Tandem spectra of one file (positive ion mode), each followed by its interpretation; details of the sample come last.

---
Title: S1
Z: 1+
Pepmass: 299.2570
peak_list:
- [299.2578, 184, "C18H35O3+ (precursor)"]
- [263.2362, 163, "C18H31O+ (2 H2O lost)"]
- [253.2514, 146, "C17H33O+ (CH2O2 lost)"]
- [245.2260, 262, "C18H29+ (3 H2O lost)"]
- [147.1166, 135, "C11H15+"]
- [141.1273, 755, "C9H17O+"]
- [133.1010, 236, "C10H13+"]
- [123.1168, 397, "C9H15+"]
- [121.1010, 148, "C9H13+"]
- [119.0854, 145, "C9H11+"]
- [111.1167, 277, "C8H15+"]
- [109.1011, 349, "C8H13+"]
- [107.0854, 282, "C8H11+"]
- [97.1011, 564, "C7H13+"]
- [95.0855, 474, "C7H11+"]
- [83.0856, 511, "C6H11+"]
- [81.0700, 791, "C6H9+"]
- [71.0858, 898, "C5H11+"]
- [69.0702, 490, "C5H9+"]
- [67.0545, 352, "C5H7+"]
- [57.0703, 999, "C4H9+"]
- [55.0547, 193, "C4H7+"]
-> The ion is C18H35O3+. Confidence 1.00. Retention time: 422 s.

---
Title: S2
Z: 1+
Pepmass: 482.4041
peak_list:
- [465.3788, 68, "C25H53O7+ (NH3 lost)"]
- [283.1744, 265, "C12H27O7+"]
- [239.1484, 28]
- [195.1226, 31]
- [177.1120, 167]
- [133.0858, 588]
- [113.1323, 25]
- [99.1167, 31]
- [89.0597, 999]
- [87.0440, 22]
- [85.1012, 198, "C6H13+"]
- [71.0857, 290, "C5H11+"]
- [57.0703, 285, "C4H9+"]
-> Likely formula C25H52O7 ([M+NH4]+, ion C25H56NO7+). Confidence 1.00. Retention time: 423 s.
Candidates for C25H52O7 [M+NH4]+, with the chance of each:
  0.30 CCCCCCCCCCCCCOCCOCCOCCOCCOCCOCCO
  0.11 CC(C)CCCCCCCCCCOCCOCCOCCOCCOCCOCCO
  0.59 none of these

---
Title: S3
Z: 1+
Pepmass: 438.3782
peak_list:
- [421.3520, 106, "C23H49O6+ (NH3 lost)"]
- [240.1519, 25]
- [239.1487, 487, "C10H23O6+"]
- [195.1227, 34]
- [177.1121, 111]
- [151.0964, 56, "C6H15O4+"]
- [133.0858, 678]
- [113.1322, 20]
- [107.0702, 22]
- [99.1167, 26]
- [89.0597, 999]
- [85.1012, 199, "C6H13+"]
- [71.0857, 310, "C5H11+"]
- [57.0703, 289, "C4H9+"]
-> Likely formula C23H48O6 ([M+NH4]+, ion C23H52NO6+). Confidence 0.91. Retention time: 425 s.
Candidates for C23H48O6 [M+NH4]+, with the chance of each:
  0.30 2-[2-[2-[2-(2-tridecoxyethoxy)ethoxy]ethoxy]ethoxy]ethanol, CCCCCCCCCCCCCOCCOCCOCCOCCOCCO
  0.07 CCCCCCCCCCCC(C)OCCOCCOCCOCCOCCO (in silico)
  0.63 none of these

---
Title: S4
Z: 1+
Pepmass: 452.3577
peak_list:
- [447.3468, 68]
- [312.0522, 43]
- [253.1279, 282, "C10H21O7+"]
- [235.1174, 158, "C10H19O6+"]
- [207.1226, 296, "C9H19O5+"]
- [177.1120, 53, "C8H17O4+"]
- [151.0964, 42, "C6H15O4+"]
- [147.0652, 131, "C6H11O4+"]
- [133.0858, 557, "C6H13O3+"]
- [131.0702, 228, "C6H11O3+"]
- [121.0858, 265, "C5H13O3+"]
- [107.0702, 55, "C4H11O3+"]
- [103.0753, 449, "C5H11O2+"]
- [103.0389, 999, "C4H7O3+"]
- [99.1168, 46, "C7H15+"]
- [89.0597, 690, "C4H9O2+"]
- [87.0441, 255, "C4H7O2+"]
- [85.1012, 308, "C6H13+"]
- [71.0858, 478, "C5H11+"]
- [69.0702, 41, "C5H9+"]
- [59.0495, 196, "C3H7O+"]
- [57.0703, 590, "C4H9+"]
-> Likely formula C23H46O7 ([M+NH4]+, ion C23H50NO7+). Class: Carboxylic acids and derivatives. Confidence 0.98. Retention time: 426 s.
Candidates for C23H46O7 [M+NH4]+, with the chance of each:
  0.30 CCCCCCCCCCCCCOCCOCCOCCOCCOCC(=O)O
  0.18 CCCCCCCCCCCCCOC(=O)COCCOCCOCCOCCO
  0.52 none of these

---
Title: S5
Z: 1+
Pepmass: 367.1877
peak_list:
- [325.1975, 39]
- [237.0522, 74, "C8H14O6P+"]
- [198.9998, 76, "C4H8O7P+"]
- [180.9896, 999, "C4H6O6P+"]
- [162.9792, 227, "C4H4O5P+"]
- [158.0126, 21]
- [152.9948, 270, "C3H6O5P+"]
- [134.9965, 20]
- [109.1013, 23]
- [71.0859, 20]
- [57.0703, 63, "C4H9+"]
-> Likely formula C16H31O7P ([M+H]+, ion C16H32O7P+). Class: Organic phosphonic acids and derivatives. Confidence 0.93. Retention time: 427 s.
Candidates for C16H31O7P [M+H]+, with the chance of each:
  0.07 CCCCOC(=O)CC(C(=O)O)P(=O)(OCCCC)OCCCC (in silico)
  0.05 CCCCOC(=O)CC(C(=O)OCCCC)P(=O)(OCC)OCC (in silico)
  0.88 none of these

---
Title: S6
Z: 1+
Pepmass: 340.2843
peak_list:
- [340.2845, 999, "C20H38NO3+ (precursor)"]
- [322.2737, 71, "C20H36NO2+ (H2O lost)"]
- [299.2775, 71]
- [298.2733, 939, "C18H36NO2+ (C2H2O lost)"]
- [280.2630, 437, "C18H34NO+ (C2H4O2 lost)"]
- [263.2365, 105, "C18H31O+ (C2H7NO2 lost)"]
- [245.2262, 69, "C18H29+ (C2H9NO3 lost)"]
- [172.1332, 64, "C9H18NO2+"]
- [154.1225, 66, "C9H16NO+"]
- [142.1590, 174, "C9H20N+"]
- [133.1012, 64, "C10H13+"]
- [111.1167, 54, "C8H15+"]
- [109.1012, 90, "C8H13+"]
- [97.1011, 146, "C7H13+"]
- [95.0855, 114, "C7H11+"]
- [83.0856, 168, "C6H11+"]
- [81.0700, 123, "C6H9+"]
- [69.0701, 155, "C5H9+"]
- [67.0545, 51, "C5H7+"]
- [60.0448, 338, "C2H6NO+"]
- [57.0703, 60, "C4H9+"]
- [55.0547, 48, "C4H7+"]
-> Likely formula C20H37NO3 ([M+H]+, ion C20H38NO3+). Confidence 0.80. Retention time: 429 s.

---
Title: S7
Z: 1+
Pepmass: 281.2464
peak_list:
- [263.2365, 253, "C18H31O+ (H2O lost)"]
- [245.2262, 427, "C18H29+ (2 H2O lost)"]
- [161.1321, 305]
- [147.1168, 253, "C11H15+"]
- [133.1011, 329, "C10H13+"]
- [123.1166, 297, "C9H15+"]
- [121.1013, 260, "C9H13+"]
- [119.0854, 248, "C9H11+"]
- [111.1167, 387, "C8H15+"]
- [109.1012, 616, "C8H13+"]
- [107.0853, 238, "C8H11+"]
- [97.1011, 855, "C7H13+"]
- [95.0855, 999, "C7H11+"]
- [93.0698, 226, "C7H9+"]
- [85.1012, 226, "C6H13+"]
- [83.0856, 903, "C6H11+"]
- [81.0699, 867, "C6H9+"]
- [71.0858, 520, "C5H11+"]
- [69.0701, 900, "C5H9+"]
- [67.0545, 336, "C5H7+"]
- [57.0703, 708, "C4H9+"]
- [55.0546, 384, "C4H7+"]
-> The ion is C18H33O2+. Confidence 1.00. Retention time: 429 s.

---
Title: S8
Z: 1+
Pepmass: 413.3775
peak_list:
- [413.3742, 597, "C29H49O+ (precursor)"]
- [395.3672, 999, "C29H47+ (H2O lost)"]
- [255.2104, 226, "C19H27+"]
- [213.1637, 262, "C16H21+"]
- [201.1636, 182, "C15H21+"]
- [173.1324, 263, "C13H17+"]
- [161.1324, 245, "C12H17+"]
- [159.1168, 672, "C12H15+"]
- [147.1168, 287, "C11H15+"]
- [145.1012, 217, "C11H13+"]
- [135.1167, 211, "C10H15+"]
- [133.1010, 261, "C10H13+"]
- [123.1166, 184, "C9H15+"]
- [121.1011, 192, "C9H13+"]
- [109.1012, 277, "C8H13+"]
- [107.0855, 212, "C8H11+"]
- [105.0698, 354, "C8H9+"]
- [97.1012, 208, "C7H13+"]
- [95.0855, 366, "C7H11+"]
- [81.0700, 370, "C6H9+"]
- [71.0858, 219, "C5H11+"]
- [69.0702, 249, "C5H9+"]
-> The ion is best explained as C29H49O+. Retention time: 432 s.

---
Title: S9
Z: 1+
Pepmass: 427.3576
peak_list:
- [427.3570, 999, "C29H47O2+ (precursor)"]
- [381.3520, 428, "C28H45+ (CH2O2 lost)"]
- [159.1171, 291, "C12H15+"]
- [149.1323, 277, "C11H17+"]
- [147.1170, 238, "C11H15+"]
- [145.1010, 240, "C11H13+"]
- [135.1168, 311, "C10H15+"]
- [133.1008, 290, "C10H13+"]
- [121.1010, 249, "C9H13+"]
- [109.1012, 409, "C8H13+"]
- [107.0854, 299, "C8H11+"]
- [105.0698, 262, "C8H9+"]
- [97.1012, 238, "C7H13+"]
- [95.0855, 967, "C7H11+"]
- [93.0700, 343, "C7H9+"]
- [85.1013, 314, "C6H13+"]
- [83.0857, 278, "C6H11+"]
- [81.0700, 810, "C6H9+"]
- [71.0857, 390, "C5H11+"]
- [69.0702, 432, "C5H9+"]
- [67.0544, 400, "C5H7+"]
- [57.0703, 444, "C4H9+"]
-> The ion is C29H47O2+. Class: Steroids and steroid derivatives. Confidence 0.99. Retention time: 433 s.

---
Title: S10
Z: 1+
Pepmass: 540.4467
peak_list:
- [523.4266, 62]
- [447.3474, 75]
- [341.1809, 65]
- [327.2009, 105, "C14H31O8+"]
- [283.1749, 50, "C12H27O7+"]
- [177.1120, 179]
- [147.0651, 66, "C6H11O4+"]
- [133.0858, 685]
- [131.0699, 83, "C6H11O3+"]
- [117.0909, 125, "C6H13O2+"]
- [107.0703, 49, "C4H11O3+"]
- [103.0751, 74, "C5H11O2+"]
- [103.0389, 554, "C4H7O3+"]
- [99.1169, 45, "C7H15+"]
- [89.0597, 999]
- [87.0441, 222, "C4H7O2+"]
- [85.1012, 281, "C6H13+"]
- [83.0857, 54, "C6H11+"]
- [71.0858, 460, "C5H11+"]
- [69.0702, 49, "C5H9+"]
- [59.0495, 353, "C3H7O+"]
- [57.0703, 427, "C4H9+"]
-> Likely formula C28H58O8 ([M+NH4]+, ion C28H62NO8+). Confidence 0.98. Retention time: 434 s.
Candidates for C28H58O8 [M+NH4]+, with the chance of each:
  0.48 CCCCCCCCCCCCCCOCCOCCOCCOCCOCCOCCOCCO
  0.52 none of these

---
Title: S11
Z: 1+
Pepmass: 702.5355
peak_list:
- [447.3461, 42]
- [315.2903, 20]
- [221.1372, 20]
- [183.2109, 35]
- [177.1121, 147, "C8H17O4+"]
- [134.0891, 21]
- [133.0858, 579, "C6H13O3+"]
- [131.0702, 33]
- [117.0909, 60, "C6H13O2+"]
- [113.1323, 26]
- [107.0701, 23]
- [99.1169, 33]
- [97.1013, 20]
- [90.0630, 25]
- [89.0597, 999, "C4H9O2+"]
- [87.0440, 99, "C4H7O2+"]
- [85.1012, 167, "C6H13+"]
- [73.0650, 56, "C4H9O+"]
- [71.0858, 242, "C5H11+"]
- [69.0702, 24]
- [57.0703, 218, "C4H9+"]
-> Likely formula C35H72O12 ([M+NH4]+, ion C35H76NO12+). Confidence 0.96. Retention time: 437 s.
Candidates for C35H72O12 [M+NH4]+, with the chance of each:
  0.30 CCCCCCCCCCCCCOCCOCCOCCOCCOCCOCCOCCOCCOCCOCCOCCO
  0.08 CC(C)CCCCCCCCCCOCCOCCOCCOCCOCCOCCOCCOCCOCCOCCOCCO
  0.62 none of these

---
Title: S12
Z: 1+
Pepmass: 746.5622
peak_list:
- [447.3483, 36]
- [298.2097, 21]
- [193.8962, 21]
- [183.2110, 26]
- [177.1114, 143, "C8H17O4+"]
- [133.0859, 529, "C6H13O3+"]
- [117.0910, 90, "C6H13O2+"]
- [107.0704, 22]
- [97.1013, 39]
- [89.0597, 999, "C4H9O2+"]
- [87.0442, 125, "C4H7O2+"]
- [85.1012, 166, "C6H13+"]
- [73.0650, 39]
- [71.0857, 335, "C5H11+"]
- [69.0702, 28]
- [57.0703, 268, "C4H9+"]
-> Likely formula C37H76O13 ([M+NH4]+, ion C37H80NO13+). Class: Organooxygen compounds. Confidence 0.97. Retention time: 437 s.
Candidates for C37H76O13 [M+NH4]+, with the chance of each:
  0.30 CCCCCCCCCCCCCOCCOCCOCCOCCOCCOCCOCCOCCOCCOCCOCCOCCO
  0.06 CC(C)CCCCCCCCCCOCCOCCOCCOCCOCCOCCOCCOCCOCCOCCOCCOCCO
  0.64 none of these

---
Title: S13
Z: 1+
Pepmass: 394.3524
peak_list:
- [377.3262, 137, "C21H45O5+ (NH3 lost)"]
- [196.1259, 21]
- [195.1226, 575, "C8H19O5+"]
- [177.1122, 91]
- [151.0964, 70, "C6H15O4+"]
- [133.0858, 433]
- [107.0702, 81, "C4H11O3+"]
- [89.0597, 999]
- [85.1012, 122, "C6H13+"]
- [71.0858, 192, "C5H11+"]
- [57.0703, 182, "C4H9+"]
-> Likely formula C21H44O5 ([M+NH4]+, ion C21H48NO5+). Class: Organooxygen compounds. Confidence 0.99. Retention time: 444 s.
Candidates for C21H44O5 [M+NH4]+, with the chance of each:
  0.30 2-[2-[2-(2-tridecoxyethoxy)ethoxy]ethoxy]ethanol, CCCCCCCCCCCCCOCCOCCOCCOCCO
  0.05 2-[2-[2-[2-(11-methyldodecoxy)ethoxy]ethoxy]ethoxy]ethanol, CC(C)CCCCCCCCCCOCCOCCOCCOCCO
  0.65 none of these

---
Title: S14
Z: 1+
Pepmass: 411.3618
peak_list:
- [411.3638, 999, "C29H47O+ (precursor)"]
- [394.3551, 40]
- [393.3484, 56]
- [390.1477, 40]
- [329.0855, 38]
- [185.1314, 48]
- [159.1170, 42, "C12H15+"]
- [157.1012, 59, "C12H13+"]
- [145.1007, 37, "C11H13+"]
- [135.1171, 61, "C10H15+"]
- [123.1164, 44, "C9H15+"]
- [121.1010, 141, "C9H13+"]
- [119.0854, 42, "C9H11+"]
- [109.1010, 38, "C8H13+"]
- [95.0853, 135, "C7H11+"]
- [93.0697, 55, "C7H9+"]
- [85.1009, 42, "C6H13+"]
- [83.0854, 48, "C6H11+"]
- [81.0699, 339, "C6H9+"]
- [71.0859, 51, "C5H11+"]
- [69.0701, 62, "C5H9+"]
- [57.0704, 72, "C4H9+"]
-> The ion is C29H47O+. Confidence 0.98. Retention time: 447 s.

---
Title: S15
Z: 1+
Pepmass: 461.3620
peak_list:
- [443.3546, 113]
- [415.3562, 278, "C28H47O2+ (CH2O2 lost)"]
- [179.1065, 75, "C11H15O2+"]
- [153.0910, 999, "C9H13O2+"]
- [142.0496, 80]
- [135.1165, 99, "C10H15+"]
- [133.1014, 72, "C10H13+"]
- [109.1011, 73, "C8H13+"]
- [109.0647, 88, "C7H9O+"]
- [107.0853, 101, "C8H11+"]
- [97.1012, 60, "C7H13+"]
- [95.0854, 128, "C7H11+"]
- [93.0698, 81, "C7H9+"]
- [89.0596, 80]
- [85.1012, 60, "C6H13+"]
- [83.0856, 86, "C6H11+"]
- [81.0700, 109, "C6H9+"]
- [71.0857, 113, "C5H11+"]
- [71.0494, 61, "C4H7O+"]
- [69.0702, 64, "C5H9+"]
- [69.0338, 161, "C4H5O+"]
- [57.0704, 89, "C4H9+"]
-> The ion is C29H49O4+. Confidence 0.99. Retention time: 448 s.

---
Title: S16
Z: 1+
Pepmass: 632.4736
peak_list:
- [615.4477, 28, "C34H63O9+ (NH3 lost)"]
- [448.3508, 23]
- [447.3457, 30]
- [333.3153, 23]
- [333.2779, 257, "C22H37O2+"]
- [289.2518, 184, "C20H33O+"]
- [209.1172, 71, "C12H17O3+"]
- [177.1120, 184]
- [165.0912, 177, "C10H13O2+"]
- [149.0957, 63, "C10H13O+"]
- [147.0803, 82, "C10H11O+"]
- [135.0804, 36, "C9H11O+"]
- [133.0858, 605]
- [131.0698, 25, "C6H11O3+"]
- [121.0647, 208, "C8H9O+"]
- [109.1012, 25]
- [93.0699, 24, "C7H9+"]
- [89.0597, 999]
- [87.0443, 137, "C4H7O2+"]
- [85.1011, 157, "C6H13+"]
- [71.0857, 257, "C5H11+"]
- [57.0703, 306, "C4H9+"]
-> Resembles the [M+NH4]+ spectrum of Nonoxynol-9 (CCCCCCCCCc1ccc(OCCOCCOCCOCCOCCOCCOCCOCCOCCO)cc1, m/z 634.4525); the precursor differs by +CH2 -O. Likely C34H62O9, observed as [M+NH4]+. The formula is firmer than the structure. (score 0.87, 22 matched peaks). Retention time: 453 s.

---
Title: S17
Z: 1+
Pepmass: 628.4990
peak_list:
- [447.3476, 45]
- [177.1121, 147, "C8H17O4+"]
- [133.0859, 440, "C6H13O3+"]
- [117.0908, 72, "C6H13O2+"]
- [111.1169, 21, "C8H15+"]
- [107.0704, 22, "C4H11O3+"]
- [103.0752, 54]
- [97.1011, 58, "C7H13+"]
- [89.0597, 999, "C4H9O2+"]
- [87.0442, 66, "C4H7O2+"]
- [85.1012, 178, "C6H13+"]
- [83.0856, 39, "C6H11+"]
- [73.0651, 72, "C4H9O+"]
- [71.0858, 267, "C5H11+"]
- [69.0702, 37, "C5H9+"]
- [59.0495, 74]
- [57.0703, 254, "C4H9+"]
-> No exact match. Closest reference: Polidocanol, CCCCCCCCCCCCOCCOCCOCCOCCOCCOCCOCCOCCOCCO ([M+NH4]+ 600.4681), shifted by +28.0313 (+C2H4). Likely C32H66O10, observed as [M+NH4]+. Probably C2H4 more (chain two carbons longer, or two methyls); the site is not known. The formula is firmer than the structure. Retention time: 457 s.

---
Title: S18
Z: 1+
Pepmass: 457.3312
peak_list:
- [457.3309, 999, "C29H45O4+ (precursor)"]
- [440.3205, 60]
- [439.3185, 536, "C29H43O3+ (H2O lost)"]
- [421.3492, 140]
- [411.3258, 214, "C28H43O2+ (CH2O2 lost)"]
- [369.3158, 210, "C26H41O+ (C3H4O3 lost)"]
- [367.3009, 53, "C26H39O+ (C3H6O3 lost)"]
- [299.2359, 43, "C21H31O+"]
- [193.1224, 360, "C12H17O2+"]
- [175.1483, 60, "C13H19+"]
- [165.1276, 218, "C11H17O+"]
- [161.1327, 44, "C12H17+"]
- [147.1171, 47, "C11H15+"]
- [137.1326, 104, "C10H17+"]
- [123.1168, 72, "C9H15+"]
- [121.1011, 73, "C9H13+"]
- [119.0856, 44, "C9H11+"]
- [109.1014, 75, "C8H13+"]
- [107.0855, 46, "C8H11+"]
- [95.0855, 85, "C7H11+"]
- [81.0701, 46, "C6H9+"]
- [69.0703, 46, "C5H9+"]
-> Best ion formula, uncertain: C29H45O4+. This ion alone may not settle the call. Confidence 0.65. Retention time: 465 s.

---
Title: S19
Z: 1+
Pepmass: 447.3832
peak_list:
- [411.3622, 532, "C29H47O+ (2 H2O lost)"]
- [403.3203, 290]
- [393.3517, 999, "C29H45+ (3 H2O lost)"]
- [253.1961, 129]
- [173.1326, 122, "C13H17+"]
- [169.0856, 349]
- [159.1167, 360, "C12H15+"]
- [157.1013, 430, "C12H13+"]
- [147.1166, 295, "C11H15+"]
- [145.1009, 334, "C11H13+"]
- [135.1165, 146, "C10H15+"]
- [133.1013, 139, "C10H13+"]
- [109.1012, 263, "C8H13+"]
- [107.0856, 124, "C8H11+"]
- [105.0697, 144, "C8H9+"]
- [95.0857, 526, "C7H11+"]
- [85.1012, 151, "C6H13+"]
- [83.0856, 139, "C6H11+"]
- [81.0700, 364, "C6H9+"]
- [71.0858, 150, "C5H11+"]
- [69.0701, 262, "C5H9+"]
- [57.0703, 274, "C4H9+"]
-> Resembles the [M+H]+ spectrum of cholestan-6-oxo-3,5-diol (LMST01010126) (CC(C)CCCC(C)C1CCC2C3CC(=O)C4(O)CC(O)CCC4(C)C3CCC12C, m/z 419.3520); the precursor differs by +C2H4. Formula C29H50O3, [M+H]+. Treat the relationship as a lead only. Retention time: 470 s.

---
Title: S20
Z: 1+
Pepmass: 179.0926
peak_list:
- [179.0929, 157, "C8H11N4O+ (precursor)"]
- [161.0825, 23]
- [155.9746, 30]
- [138.0861, 33]
- [138.0667, 29]
- [137.0822, 999, "C6H9N4+ (C2H2O lost)"]
- [120.0557, 51, "C6H6N3+ (C2H5NO lost)"]
- [110.0712, 26]
- [97.0396, 35]
- [96.0556, 29]
- [95.0604, 241, "C5H7N2+ (C3H4N2O lost)"]
- [69.0450, 22]
- [68.0498, 50, "C4H6N+"]
-> The ion is C8H11N4O+. Confidence 1.00. Retention time: 471 s.

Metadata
Mass spectrometer: Q Exactive
Method: C18 RP-UHPLC Q Exactive positive
Run type: blank
Data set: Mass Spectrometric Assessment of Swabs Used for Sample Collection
